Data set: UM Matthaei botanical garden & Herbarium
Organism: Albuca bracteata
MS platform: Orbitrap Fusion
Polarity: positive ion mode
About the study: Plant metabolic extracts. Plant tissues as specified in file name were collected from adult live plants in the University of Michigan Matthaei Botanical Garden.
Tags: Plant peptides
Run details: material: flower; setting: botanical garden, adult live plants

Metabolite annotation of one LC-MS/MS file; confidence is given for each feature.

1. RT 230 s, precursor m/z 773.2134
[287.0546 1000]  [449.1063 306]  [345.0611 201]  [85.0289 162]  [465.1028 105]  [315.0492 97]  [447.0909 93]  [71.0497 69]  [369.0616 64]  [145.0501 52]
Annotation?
[M+H]+ of C33H40O21: Kaempferol 3-sophoroside-7-glucoside, O=c1c(OC2OC(CO)C(O)C(O)C2OC2OC(CO)C(O)C(O)C2O)c(-c2ccc(O)cc2)oc2cc(OC3OC(CO)C(O)C(O)C3O)cc(O)c12, or an isomer much like it. Likely class: Flavonoids.
Ranked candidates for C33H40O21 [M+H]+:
- Kaempferol 3-sophoroside-7-glucoside, O=c1c(OC2OC(CO)C(O)C(O)C2OC2OC(CO)C(O)C(O)C2O)c(-c2ccc(O)cc2)oc2cc(OC3OC(CO)C(O)C(O)C3O)cc(O)c12, p=19%
- Kaempferol 3-sophorotrioside, O=c1c(OC2OC(CO)C(O)C(O)C2OC2OC(CO)C(O)C(O)C2OC2OC(CO)C(O)C(O)C2O)c(-c2ccc(O)cc2)oc2cc(O)cc(O)c12, p=5%
- O=c1c(OC2OC(CO)C(OC3OC(CO)C(O)C(O)C3O)C(O)C2O)c(-c2ccc(O)cc2)oc2cc(OC3OC(CO)C(O)C(O)C3O)cc(O)c12, p=4%
- O=c1c(OC2OC(CO)C(O)C(O)C2O)c(-c2ccc(O)cc2)oc2cc(OC3OC(CO)C(O)C(O)C3OC3OC(CO)C(O)C(O)C3O)cc(O)c12, p=3%
- not listed, p=69%
Peaks:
- m/z 465.1028 C21H21O12+
- m/z 449.1063 C21H21O11+
- m/z 447.0909 C21H19O11+
- m/z 369.0616 C19H13O8+
- m/z 345.0611 C17H13O8+
- m/z 315.0492 C16H11O7+
- m/z 287.0546 C15H11O6+
- m/z 145.0501 C6H9O4+
- m/z 85.0289 C4H5O2+
- m/z 71.0497 C4H7O+

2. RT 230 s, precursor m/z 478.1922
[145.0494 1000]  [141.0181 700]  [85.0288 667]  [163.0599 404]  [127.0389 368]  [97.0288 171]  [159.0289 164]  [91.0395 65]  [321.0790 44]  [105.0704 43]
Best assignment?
Level 3: related to the [M+NH4]+ ion of Phenylethyl primeveroside, OC1COC(OCC2OC(OCCc3ccccc3)C(O)C(O)C2O)C(O)C1O, with +CO2 (+43.9898 Da). Ion C20H32NO12+, neutral C20H28O12. The link is tentative.
Peaks:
- m/z 163.0599 C6H11O5+
- m/z 159.0289 C6H7O5+
- m/z 145.0494 C6H9O4+
- m/z 141.0181 C6H5O4+
- m/z 127.0389 C6H7O3+
- m/z 105.0704 C8H9+
- m/z 97.0288 C5H5O2+
- m/z 85.0288 C4H5O2+

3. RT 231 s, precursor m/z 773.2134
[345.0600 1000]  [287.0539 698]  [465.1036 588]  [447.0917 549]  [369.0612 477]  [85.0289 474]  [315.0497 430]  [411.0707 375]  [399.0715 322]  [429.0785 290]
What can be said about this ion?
Ion C33H41O21+, likely [M+H]+ of C33H40O21; structure open. Likely class: Flavonoids.
Peaks:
- m/z 465.1036 C21H21O12+
- m/z 447.0917 C21H19O11+
- m/z 411.0707 C21H15O9+
- m/z 399.0715 C20H15O9+
- m/z 369.0612 C19H13O8+
- m/z 345.0600 C17H13O8+
- m/z 315.0497 C16H11O7+
- m/z 287.0539 C15H11O6+
- m/z 85.0289 C4H5O2+

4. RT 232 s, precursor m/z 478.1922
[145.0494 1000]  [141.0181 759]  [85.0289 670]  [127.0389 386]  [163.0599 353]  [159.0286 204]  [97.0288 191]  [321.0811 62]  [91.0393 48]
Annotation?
Level 3: related to the [M+NH4]+ ion of Phenylethyl primeveroside, OC1COC(OCC2OC(OCCc3ccccc3)C(O)C(O)C2O)C(O)C1O, with +CO2 (+43.9898 Da). Ion C20H32NO12+, neutral C20H28O12. Treat the relationship as a lead only.
Peaks:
- m/z 163.0599 C6H11O5+
- m/z 159.0286 C6H7O5+
- m/z 145.0494 C6H9O4+
- m/z 141.0181 C6H5O4+
- m/z 127.0389 C6H7O3+
- m/z 97.0288 C5H5O2+
- m/z 85.0289 C4H5O2+

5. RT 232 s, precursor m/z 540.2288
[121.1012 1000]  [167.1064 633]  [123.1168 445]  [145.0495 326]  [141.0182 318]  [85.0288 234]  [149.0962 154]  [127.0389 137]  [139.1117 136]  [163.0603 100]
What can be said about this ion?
Ion C22H38NO14+, likely [M+NH4]+ of C22H34O14; structure open.
Peaks:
- m/z 167.1064 C10H15O2+
- m/z 163.0603 C6H11O5+
- m/z 149.0962 C10H13O+
- m/z 145.0495 C6H9O4+
- m/z 141.0182 C6H5O4+
- m/z 139.1117 C9H15O+
- m/z 127.0389 C6H7O3+
- m/z 123.1168 C9H15+
- m/z 121.1012 C9H13+
- m/z 85.0288 C4H5O2+

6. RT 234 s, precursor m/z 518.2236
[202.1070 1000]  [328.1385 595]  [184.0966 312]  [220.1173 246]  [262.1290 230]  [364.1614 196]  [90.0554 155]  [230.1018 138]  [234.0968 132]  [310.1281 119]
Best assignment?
Composition C23H36NO12+; not identified further.
Peaks:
- m/z 364.1614 C15H26NO9+
- m/z 328.1385 C15H22NO7+
- m/z 310.1281 C15H20NO6+
- m/z 262.1290 C11H20NO6+
- m/z 234.0968 C9H16NO6+
- m/z 230.1018 C10H16NO5+
- m/z 220.1173 C9H18NO5+
- m/z 202.1070 C9H16NO4+
- m/z 184.0966 C9H14NO3+
- m/z 90.0554 C3H8NO2+

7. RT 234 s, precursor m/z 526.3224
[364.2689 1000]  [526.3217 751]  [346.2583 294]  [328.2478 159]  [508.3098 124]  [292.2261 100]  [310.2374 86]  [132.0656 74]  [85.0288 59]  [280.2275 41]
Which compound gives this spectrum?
Composition C24H48NO11+; not identified further. Likely class: Fatty Acyls.
Peaks:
- m/z 526.3217 C24H48NO11+ (precursor)
- m/z 508.3098 C24H46NO10+
- m/z 364.2689 C18H38NO6+
- m/z 346.2583 C18H36NO5+
- m/z 328.2478 C18H34NO4+
- m/z 280.2275 C17H30NO2+
- m/z 132.0656 C5H10NO3+
- m/z 85.0288 C4H5O2+

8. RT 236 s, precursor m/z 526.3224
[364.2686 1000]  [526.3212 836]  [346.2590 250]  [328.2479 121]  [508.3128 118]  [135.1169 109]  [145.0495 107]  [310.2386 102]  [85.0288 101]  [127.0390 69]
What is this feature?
Ion C24H48NO11+, likely [M+H]+ of C24H47NO11; structure open. Likely class: Fatty Acyls.
Peaks:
- m/z 526.3212 C24H48NO11+ (precursor)
- m/z 508.3128 C24H46NO10+
- m/z 364.2686 C18H38NO6+
- m/z 346.2590 C18H36NO5+
- m/z 328.2479 C18H34NO4+
- m/z 145.0495 C6H9O4+
- m/z 135.1169 C10H15+
- m/z 127.0390 C6H7O3+
- m/z 85.0288 C4H5O2+

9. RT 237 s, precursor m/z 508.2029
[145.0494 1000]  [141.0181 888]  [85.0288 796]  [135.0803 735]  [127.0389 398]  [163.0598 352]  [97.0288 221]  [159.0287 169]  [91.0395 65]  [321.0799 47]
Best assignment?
Ion C21H34NO13+, likely [M+NH4]+ of C21H30O13; structure open.
Peaks:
- m/z 163.0598 C6H11O5+
- m/z 159.0287 C6H7O5+
- m/z 145.0494 C6H9O4+
- m/z 141.0181 C6H5O4+
- m/z 135.0803 C9H11O+
- m/z 127.0389 C6H7O3+
- m/z 97.0288 C5H5O2+
- m/z 91.0395 C3H7O3+
- m/z 85.0288 C4H5O2+

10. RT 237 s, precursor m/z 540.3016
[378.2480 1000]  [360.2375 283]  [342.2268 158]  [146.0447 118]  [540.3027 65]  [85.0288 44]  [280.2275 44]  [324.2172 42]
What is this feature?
Ion C24H46NO12+, likely [M+H]+ of C24H45NO12; structure open. Likely class: Fatty Acyls.
Peaks:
- m/z 540.3027 C24H46NO12+ (precursor)
- m/z 378.2480 C18H36NO7+
- m/z 360.2375 C18H34NO6+
- m/z 342.2268 C18H32NO5+
- m/z 280.2275 C17H30NO2+
- m/z 146.0447 C5H8NO4+
- m/z 85.0288 C4H5O2+

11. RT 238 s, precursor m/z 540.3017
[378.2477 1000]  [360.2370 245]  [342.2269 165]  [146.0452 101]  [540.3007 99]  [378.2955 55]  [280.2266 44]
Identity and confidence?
Ion C24H46NO12+, likely [M+H]+ of C24H45NO12; structure open. Likely class: Fatty Acyls.
Peaks:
- m/z 540.3007 C24H46NO12+ (precursor)
- m/z 378.2477 C18H36NO7+
- m/z 360.2370 C18H34NO6+
- m/z 342.2269 C18H32NO5+
- m/z 280.2266 C17H30NO2+
- m/z 146.0452 C5H8NO4+

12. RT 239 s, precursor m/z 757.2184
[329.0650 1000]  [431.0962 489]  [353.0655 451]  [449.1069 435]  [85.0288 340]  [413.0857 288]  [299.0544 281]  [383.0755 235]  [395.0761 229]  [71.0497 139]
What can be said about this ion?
Composition C33H41O20+; not identified further. Likely class: Flavonoids.
Peaks:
- m/z 449.1069 C21H21O11+
- m/z 431.0962 C21H19O10+
- m/z 413.0857 C21H17O9+
- m/z 395.0761 C21H15O8+
- m/z 383.0755 C20H15O8+
- m/z 353.0655 C19H13O7+
- m/z 329.0650 C17H13O7+
- m/z 299.0544 C16H11O6+
- m/z 85.0288 C4H5O2+
- m/z 71.0497 C4H7O+

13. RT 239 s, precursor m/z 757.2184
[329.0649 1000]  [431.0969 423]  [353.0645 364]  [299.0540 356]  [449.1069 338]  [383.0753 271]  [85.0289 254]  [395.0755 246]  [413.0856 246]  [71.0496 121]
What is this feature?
Composition C33H41O20+; not identified further. Likely class: Flavonoids.
Peaks:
- m/z 449.1069 C21H21O11+
- m/z 431.0969 C21H19O10+
- m/z 413.0856 C21H17O9+
- m/z 395.0755 C21H15O8+
- m/z 383.0753 C20H15O8+
- m/z 353.0645 C19H13O7+
- m/z 329.0649 C17H13O7+
- m/z 299.0540 C16H11O6+
- m/z 85.0289 C4H5O2+
- m/z 71.0496 C4H7O+

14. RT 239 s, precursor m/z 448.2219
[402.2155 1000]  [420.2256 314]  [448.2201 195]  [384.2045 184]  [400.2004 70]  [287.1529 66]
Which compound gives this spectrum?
No confident match or formula.

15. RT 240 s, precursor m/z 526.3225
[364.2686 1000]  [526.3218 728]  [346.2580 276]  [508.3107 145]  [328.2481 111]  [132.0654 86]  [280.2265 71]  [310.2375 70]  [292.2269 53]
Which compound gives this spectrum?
Ion C24H48NO11+, likely [M+H]+ of C24H47NO11; structure open. Likely class: Fatty Acyls.
Peaks:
- m/z 526.3218 C24H48NO11+ (precursor)
- m/z 508.3107 C24H46NO10+
- m/z 364.2686 C18H38NO6+
- m/z 346.2580 C18H36NO5+
- m/z 328.2481 C18H34NO4+
- m/z 280.2265 C17H30NO2+
- m/z 132.0654 C5H10NO3+

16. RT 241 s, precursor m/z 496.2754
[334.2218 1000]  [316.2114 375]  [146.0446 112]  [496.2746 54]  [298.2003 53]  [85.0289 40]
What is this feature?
Ion C22H42NO11+, likely [M+H]+ of C22H41NO11; structure open. Likely class: Fatty Acyls.
Ranked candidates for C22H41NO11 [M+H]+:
- OCCCCCCC=CCC(O)C(O)C1NC(CO)C(O)C1OC1OC(CO)C(O)C(O)C1O, p=11%
- not listed, p=89%
Peaks:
- m/z 496.2746 C22H42NO11+ (precursor)
- m/z 334.2218 C16H32NO6+
- m/z 316.2114 C16H30NO5+
- m/z 298.2003 C16H28NO4+
- m/z 146.0446 C5H8NO4+
- m/z 85.0289 C4H5O2+

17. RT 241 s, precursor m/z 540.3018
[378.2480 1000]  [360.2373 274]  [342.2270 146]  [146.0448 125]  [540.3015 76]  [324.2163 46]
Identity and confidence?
Ion C24H46NO12+, likely [M+H]+ of C24H45NO12; structure open. Likely class: Fatty Acyls.
Peaks:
- m/z 540.3015 C24H46NO12+ (precursor)
- m/z 378.2480 C18H36NO7+
- m/z 360.2373 C18H34NO6+
- m/z 342.2270 C18H32NO5+
- m/z 146.0448 C5H8NO4+

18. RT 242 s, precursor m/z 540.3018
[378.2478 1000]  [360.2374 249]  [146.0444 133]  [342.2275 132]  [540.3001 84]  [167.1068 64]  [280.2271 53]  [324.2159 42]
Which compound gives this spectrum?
Ion C24H46NO12+, likely [M+H]+ of C24H45NO12; structure open. Likely class: Fatty Acyls.
Peaks:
- m/z 540.3001 C24H46NO12+ (precursor)
- m/z 378.2478 C18H36NO7+
- m/z 360.2374 C18H34NO6+
- m/z 342.2275 C18H32NO5+
- m/z 280.2271 C17H30NO2+
- m/z 167.1068 C10H15O2+
- m/z 146.0444 C5H8NO4+

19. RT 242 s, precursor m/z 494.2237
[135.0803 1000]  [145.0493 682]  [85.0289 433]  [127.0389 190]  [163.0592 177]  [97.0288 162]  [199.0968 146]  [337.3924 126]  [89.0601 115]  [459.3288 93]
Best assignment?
Ion C21H36NO12+, likely [M+NH4]+ of C21H32O12; structure open. Likely class: Organooxygen compounds.
Ranked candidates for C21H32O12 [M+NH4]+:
- COc1ccc(CCOC2OC(COC3OC(CO)C(O)C(O)C3O)C(O)C(O)C2O)cc1 (in silico), p=9%
- COc1ccc(CCOC2OC(CO)C(O)C(OC3OC(CO)C(O)C(O)C3O)C2O)cc1 (in silico), p=4%
- not listed, p=87%
Peaks:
- m/z 199.0968 C10H15O4+
- m/z 145.0493 C6H9O4+
- m/z 135.0803 C9H11O+
- m/z 127.0389 C6H7O3+
- m/z 97.0288 C5H5O2+
- m/z 89.0601 C4H9O2+
- m/z 85.0289 C4H5O2+

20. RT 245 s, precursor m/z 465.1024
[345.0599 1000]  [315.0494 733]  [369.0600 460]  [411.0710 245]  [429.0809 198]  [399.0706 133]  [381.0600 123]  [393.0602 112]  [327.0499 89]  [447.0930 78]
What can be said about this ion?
Composition C21H21O12+; not identified further.
Peaks:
- m/z 447.0930 C21H19O11+
- m/z 429.0809 C21H17O10+
- m/z 411.0710 C21H15O9+
- m/z 399.0706 C20H15O9+
- m/z 393.0602 C21H13O8+
- m/z 381.0600 C20H13O8+
- m/z 369.0600 C19H13O8+
- m/z 345.0599 C17H13O8+
- m/z 327.0499 C17H11O7+
- m/z 315.0494 C16H11O7+

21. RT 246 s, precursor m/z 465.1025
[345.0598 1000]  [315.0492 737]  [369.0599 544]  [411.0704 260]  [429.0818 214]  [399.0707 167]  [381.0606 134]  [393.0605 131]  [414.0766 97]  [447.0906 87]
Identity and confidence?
Composition C21H21O12+; not identified further.
Peaks:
- m/z 447.0906 C21H19O11+
- m/z 429.0818 C21H17O10+
- m/z 411.0704 C21H15O9+
- m/z 399.0707 C20H15O9+
- m/z 393.0605 C21H13O8+
- m/z 381.0606 C20H13O8+
- m/z 369.0599 C19H13O8+
- m/z 345.0598 C17H13O8+
- m/z 315.0492 C16H11O7+

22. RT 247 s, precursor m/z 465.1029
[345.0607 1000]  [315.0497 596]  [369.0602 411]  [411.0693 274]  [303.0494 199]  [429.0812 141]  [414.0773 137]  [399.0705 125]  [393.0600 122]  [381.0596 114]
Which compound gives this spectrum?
Composition C21H21O12+; not identified further.
Peaks:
- m/z 429.0812 C21H17O10+
- m/z 411.0693 C21H15O9+
- m/z 399.0705 C20H15O9+
- m/z 393.0600 C21H13O8+
- m/z 381.0596 C20H13O8+
- m/z 369.0602 C19H13O8+
- m/z 345.0607 C17H13O8+
- m/z 315.0497 C16H11O7+
- m/z 303.0494 C15H11O7+

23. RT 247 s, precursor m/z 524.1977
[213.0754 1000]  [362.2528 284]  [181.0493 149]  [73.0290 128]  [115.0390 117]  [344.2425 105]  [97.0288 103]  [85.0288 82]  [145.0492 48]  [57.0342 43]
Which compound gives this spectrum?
Ion C21H34NO14+, likely [M+NH4]+ of C21H30O14; structure open. Likely class: Tannins.
Ranked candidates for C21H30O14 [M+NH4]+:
- COC(=O)c1cc(OC)c(OC2OC(COC3OCC(O)C(O)C3O)C(O)C(O)C2O)c(OC)c1 (in silico), p=15%
- not listed, p=85%
Peaks:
- m/z 213.0754 C10H13O5+
- m/z 181.0493 C9H9O4+
- m/z 145.0492 C6H9O4+
- m/z 115.0390 C5H7O3+
- m/z 97.0288 C5H5O2+
- m/z 85.0288 C4H5O2+
- m/z 73.0290 C3H5O2+
- m/z 57.0342 C3H5O+

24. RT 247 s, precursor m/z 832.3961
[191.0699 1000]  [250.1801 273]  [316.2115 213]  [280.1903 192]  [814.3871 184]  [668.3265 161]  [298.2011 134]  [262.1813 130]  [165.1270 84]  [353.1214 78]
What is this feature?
No annotation.

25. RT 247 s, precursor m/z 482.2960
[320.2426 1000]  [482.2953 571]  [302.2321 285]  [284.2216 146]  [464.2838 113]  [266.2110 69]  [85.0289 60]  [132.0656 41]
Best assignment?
Composition C22H44NO10+; not identified further. Likely class: Fatty Acyls.
Peaks:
- m/z 482.2953 C22H44NO10+ (precursor)
- m/z 464.2838 C22H42NO9+
- m/z 320.2426 C16H34NO5+
- m/z 302.2321 C16H32NO4+
- m/z 284.2216 C16H30NO3+
- m/z 132.0656 C5H10NO3+
- m/z 85.0289 C4H5O2+

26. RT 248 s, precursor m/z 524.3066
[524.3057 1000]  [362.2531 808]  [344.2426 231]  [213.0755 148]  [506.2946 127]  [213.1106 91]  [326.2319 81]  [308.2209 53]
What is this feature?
Composition C24H46NO11+; not identified further. Likely class: Fatty Acyls.
Peaks:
- m/z 524.3057 C24H46NO11+ (precursor)
- m/z 506.2946 C24H44NO10+
- m/z 362.2531 C18H36NO6+
- m/z 344.2426 C18H34NO5+
- m/z 326.2319 C18H32NO4+
- m/z 213.0755 C10H13O5+

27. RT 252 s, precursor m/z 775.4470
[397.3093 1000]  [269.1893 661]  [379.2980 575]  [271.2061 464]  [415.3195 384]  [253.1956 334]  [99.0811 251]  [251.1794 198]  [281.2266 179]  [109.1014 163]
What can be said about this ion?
Ion C39H67O15+, likely [M+H]+ of C39H66O15; structure open. Likely class: Steroids and steroid derivatives.
Peaks:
- m/z 415.3195 C27H43O3+
- m/z 397.3093 C27H41O2+
- m/z 379.2980 C27H39O+
- m/z 281.2266 C21H29+
- m/z 271.2061 C19H27O+
- m/z 269.1893 C19H25O+
- m/z 253.1956 C19H25+
- m/z 251.1794 C19H23+
- m/z 109.1014 C8H13+
- m/z 99.0811 C6H11O+

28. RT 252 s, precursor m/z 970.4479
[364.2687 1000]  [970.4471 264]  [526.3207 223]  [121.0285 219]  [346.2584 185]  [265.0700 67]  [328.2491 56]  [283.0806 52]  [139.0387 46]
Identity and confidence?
No confident match or formula.

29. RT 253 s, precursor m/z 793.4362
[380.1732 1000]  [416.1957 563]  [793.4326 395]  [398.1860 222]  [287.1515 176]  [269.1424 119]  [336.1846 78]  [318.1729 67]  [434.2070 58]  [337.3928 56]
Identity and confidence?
No confident match or formula.

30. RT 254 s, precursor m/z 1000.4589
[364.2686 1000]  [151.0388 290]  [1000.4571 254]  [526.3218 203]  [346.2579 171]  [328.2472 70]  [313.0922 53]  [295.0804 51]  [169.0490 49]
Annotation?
No annotation.
